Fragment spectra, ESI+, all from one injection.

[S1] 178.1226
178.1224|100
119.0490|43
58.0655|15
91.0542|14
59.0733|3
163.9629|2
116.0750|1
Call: The ion is C11H16NO+. Likely class: Benzene and substituted derivatives. (p = 1.00). Observed at 17 s.
Fragment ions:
58.0655 = C3H8N+ (loss of C8H8O)
91.0542 = C7H7+ (loss of C4H9NO)
119.0490 = C8H7O+ (loss of C3H9N)
178.1224 = C11H16NO+ (precursor)
Structure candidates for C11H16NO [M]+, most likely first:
(3-formylphenyl)methyl-trimethylazanium, C[N+](C)(C)Cc1cccc(C=O)c1: 0.34
(2-formylphenyl)methyl-trimethylazanium, C[N+](C)(C)Cc1ccccc1C=O: 0.27
trimethyl(phenacyl)azanium, C[N+](C)(C)CC(=O)c1ccccc1: 0.16
(4-formylphenyl)methyl-trimethylazanium, C[N+](C)(C)Cc1ccc(C=O)cc1: 0.04
something else: 0.19

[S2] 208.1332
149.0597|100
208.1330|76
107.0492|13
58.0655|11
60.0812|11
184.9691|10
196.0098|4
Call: The ion is C12H18NO2+. (p = 1.00). Observed at 18 s.
Fragment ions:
58.0655 = C3H8N+ (loss of C9H10O2)
60.0812 = C3H10N+ (loss of C9H8O2)
107.0492 = C7H7O+ (loss of C5H11NO)
149.0597 = C9H9O2+ (loss of C3H9N)
208.1330 = C12H18NO2+ (precursor)

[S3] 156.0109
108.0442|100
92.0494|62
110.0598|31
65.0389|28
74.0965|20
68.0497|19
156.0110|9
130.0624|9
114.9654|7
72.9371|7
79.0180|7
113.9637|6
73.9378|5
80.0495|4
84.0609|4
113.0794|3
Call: [M+H-H2O]+ of C6H7NO3S: Sulfanilic acid, Nc1ccc(S(=O)(=O)O)cc1. Likely class: Benzene and substituted derivatives. (p = 0.96). Observed at 149 s.
Fragment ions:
65.0389 = C5H5+ (loss of CHNO2S)
68.0497 = C4H6N+ (loss of C2O2S)
79.0180 = C5H3O+ (loss of CH3NOS)
80.0495 = C5H6N+ (loss of CO2S)
92.0494 = C6H6N+ (loss of O2S)
108.0442 = C6H6NO+ (loss of OS)
113.9637 = C3NO2S+ (loss of C3H6)
156.0110 = C6H6NO2S+ (precursor)
Structure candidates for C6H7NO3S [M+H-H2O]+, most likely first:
Sulfanilic acid, Nc1ccc(S(=O)(=O)O)cc1: 0.96
something else: 0.04

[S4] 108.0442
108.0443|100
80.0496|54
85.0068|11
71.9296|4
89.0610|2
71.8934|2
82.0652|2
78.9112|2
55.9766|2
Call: The ion is C6H6NO+. Possibly formed in the source. (p = 0.93). Observed at 149 s.
Fragment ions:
80.0496 = C5H6N+ (loss of CO)
108.0443 = C6H6NO+ (precursor)

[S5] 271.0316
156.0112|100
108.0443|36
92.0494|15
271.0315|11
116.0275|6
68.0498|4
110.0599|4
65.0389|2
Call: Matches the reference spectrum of sulfamethizole. Formula C9H10N4O2S2, ion [M+H]+, structure Cc1nnc(NS(=O)(=O)c2ccc(N)cc2)s1. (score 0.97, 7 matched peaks). Observed at 150 s.
Fragment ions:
65.0389 = C5H5+
68.0498 = C4H6N+
92.0494 = C6H6N+ (loss of C3H5N3O2S2)
108.0443 = C6H6NO+ (loss of C3H5N3OS2)
110.0599 = C6H8NO+ (loss of C3H3N3OS2)
116.0275 = C3H6N3S+ (loss of C6H5NO2S)
156.0112 = C6H6NO2S+ (loss of C3H5N3S)
271.0315 = C9H11N4O2S2+ (precursor)

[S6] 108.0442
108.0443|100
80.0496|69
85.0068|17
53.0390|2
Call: Ion C6H6NO+, likely [M+H]+ of C6H5NO; structure open. (p = 0.98). Observed at 172 s.
Fragment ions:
80.0496 = C5H6N+ (loss of CO)
108.0443 = C6H6NO+ (precursor)
Structure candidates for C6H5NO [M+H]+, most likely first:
Pyridine-3-carbaldehyde, O=Cc1cccnc1: 0.35
Pyridine-2-carbaldehyde, O=Cc1ccccn1: 0.09
Pyridine-4-carbaldehyde, O=Cc1ccncc1: 0.04
something else: 0.52

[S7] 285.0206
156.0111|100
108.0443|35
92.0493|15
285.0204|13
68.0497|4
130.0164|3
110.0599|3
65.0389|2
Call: Sulfachloropyridazine, C10H9ClN4O2S, [M+H]+, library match (level 2). SMILES Nc1ccc(S(=O)(=O)Nc2ccc(Cl)nn2)cc1. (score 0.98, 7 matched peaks). Observed at 172 s.
Fragment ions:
65.0389 = C5H5+
68.0497 = C4H6N+
92.0493 = C6H6N+ (loss of C4H4ClN3O2S)
108.0443 = C6H6NO+ (loss of C4H4ClN3OS)
110.0599 = C6H8NO+ (loss of C4H2ClN3OS)
130.0164 = C4H5ClN3+ (loss of C6H5NO2S)
156.0111 = C6H6NO2S+ (loss of C4H4ClN3)
285.0204 = C10H10ClN4O2S+ (precursor)

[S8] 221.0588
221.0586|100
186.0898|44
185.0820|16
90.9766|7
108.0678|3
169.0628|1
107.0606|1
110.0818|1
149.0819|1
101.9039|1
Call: Ion C10H10ClN4+, likely [M+H]+ of C10H9ClN4; structure open. (p = 0.97). Observed at 173 s.
Fragment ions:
185.0820 = C10H9N4+ (loss of HCl)
186.0898 = C10H10N4+•
221.0586 = C10H10ClN4+ (precursor)
Structure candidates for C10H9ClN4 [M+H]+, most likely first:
4-N-(6-chloropyridazin-3-yl)benzene-1,4-diamine, Nc1ccc(Nc2ccc(Cl)nn2)cc1: 0.29
4-N-(5-chloropyrimidin-2-yl)benzene-1,4-diamine, Nc1ccc(Nc2ncc(Cl)cn2)cc1: 0.04
Nc1ccc(Nc2nccc(Cl)n2)cc1 (in silico): 0.03
something else: 0.64

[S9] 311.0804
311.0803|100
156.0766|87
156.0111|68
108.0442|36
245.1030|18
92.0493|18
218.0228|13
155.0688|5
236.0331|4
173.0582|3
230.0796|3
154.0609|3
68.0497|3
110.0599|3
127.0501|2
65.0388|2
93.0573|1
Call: Sulfadimethoxine, C12H14N4O4S, [M+H]+, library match (level 2). SMILES COc1cc(NS(=O)(=O)c2ccc(N)cc2)nc(OC)n1 Alternative with the same formula: Sulfadoxine (COc1ncnc(NS(=O)(=O)c2ccc(N)cc2)c1OC). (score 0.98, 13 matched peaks). Observed at 221 s.
Fragment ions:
65.0388 = C5H5+
92.0493 = C6H6N+
108.0442 = C6H6NO+
110.0599 = C6H8NO+
127.0501 = C5H7N2O2+ (loss of C7H8N2O2S)
154.0609 = C6H8N3O2+ (loss of C6H7NO2S)
156.0111 = C6H6NO2S+ (loss of C6H9N3O2)
156.0766 = C6H10N3O2+ (loss of C6H5NO2S)
218.0228 = C6H8N3O4S+ (loss of C6H7N)
245.1030 = C12H13N4O2+ (loss of H2O2S)
311.0803 = C12H15N4O4S+ (precursor)

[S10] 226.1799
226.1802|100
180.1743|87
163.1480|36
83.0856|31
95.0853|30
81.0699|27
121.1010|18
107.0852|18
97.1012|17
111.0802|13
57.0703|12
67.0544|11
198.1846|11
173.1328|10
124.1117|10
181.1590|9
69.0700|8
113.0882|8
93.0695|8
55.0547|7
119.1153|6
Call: The ion is C13H24NO2+. (p = 1.00). Observed at 263 s.
Fragment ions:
55.0547 = C4H7+ (loss of C9H17NO2)
57.0703 = C4H9+ (loss of C9H15NO2)
67.0544 = C5H7+ (loss of C8H17NO2)
69.0700 = C5H9+ (loss of C8H15NO2)
81.0699 = C6H9+ (loss of C7H15NO2)
83.0856 = C6H11+ (loss of C7H13NO2)
93.0695 = C7H9+ (loss of C6H15NO2)
95.0853 = C7H11+ (loss of C6H13NO2)
97.1012 = C7H13+ (loss of C6H11NO2)
107.0852 = C8H11+ (loss of C5H13NO2)
111.0802 = C7H11O+ (loss of C6H13NO)
121.1010 = C9H13+ (loss of C4H11NO2)
124.1117 = C8H14N+ (loss of C5H10O2)
163.1480 = C12H19+ (loss of CH5NO2)
173.1328 = C13H17+ (loss of 2 H2O + NH3)
180.1743 = C12H22N+ (loss of CH2O2)
181.1590 = C12H21O+ (loss of CH3NO)
198.1846 = C12H24NO+ (loss of CO)
226.1802 = C13H24NO2+ (precursor)

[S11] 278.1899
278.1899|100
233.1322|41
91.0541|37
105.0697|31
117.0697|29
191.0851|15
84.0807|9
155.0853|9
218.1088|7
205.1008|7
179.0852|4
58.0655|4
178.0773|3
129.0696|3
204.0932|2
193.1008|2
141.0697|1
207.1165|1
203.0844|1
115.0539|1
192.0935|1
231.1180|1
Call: [M+H]+, C20H23N, CN(C)CCC=C1c2ccccc2CCc2ccccc21, Amitriptyline [level 2]. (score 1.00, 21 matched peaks). Observed at 263 s.
Fragment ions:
58.0655 = C3H8N+ dimethyliminium
84.0807 = C5H10N+ (loss of C15H14)
91.0541 = C7H7+ benzyl/tropylium
105.0697 = C8H9+ (loss of C12H15N)
115.0539 = C9H7+ (loss of C11H17N)
117.0697 = C9H9+ (loss of C11H15N)
129.0696 = C10H9+ (loss of C10H15N)
141.0697 = C11H9+ (loss of C9H15N)
155.0853 = C12H11+ (loss of C8H13N)
179.0852 = C14H11+ (loss of C6H13N)
191.0851 = C15H11+ (loss of C5H13N)
193.1008 = C15H13+ (loss of C5H11N)
205.1008 = C16H13+ (loss of C4H11N)
207.1165 = C16H15+ (loss of C4H9N)
218.1088 = C17H14+•
233.1322 = C18H17+ (loss of C2H7N)
278.1899 = C20H24N+ (precursor)

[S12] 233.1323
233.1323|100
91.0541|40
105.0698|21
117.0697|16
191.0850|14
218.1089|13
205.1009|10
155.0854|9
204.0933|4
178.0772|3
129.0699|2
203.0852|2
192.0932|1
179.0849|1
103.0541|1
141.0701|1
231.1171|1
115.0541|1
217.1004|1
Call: The ion is C18H17+. (p = 1.00). Observed at 265 s.
Fragment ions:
91.0541 = C7H7+ (loss of C11H10)
105.0698 = C8H9+ (loss of C10H8)
117.0697 = C9H9+ (loss of C9H8)
129.0699 = C10H9+ (loss of C8H8)
155.0854 = C12H11+ (loss of C6H6)
191.0850 = C15H11+ (loss of C3H6)
203.0852 = C16H11+ (loss of C2H6)
204.0933 = C16H12+•
205.1009 = C16H13+ (loss of C2H4)
218.1089 = C17H14+•
233.1323 = C18H17+ (precursor)

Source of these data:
Mass spectrometer: Q Exactive
Run type: pooled QC
Method: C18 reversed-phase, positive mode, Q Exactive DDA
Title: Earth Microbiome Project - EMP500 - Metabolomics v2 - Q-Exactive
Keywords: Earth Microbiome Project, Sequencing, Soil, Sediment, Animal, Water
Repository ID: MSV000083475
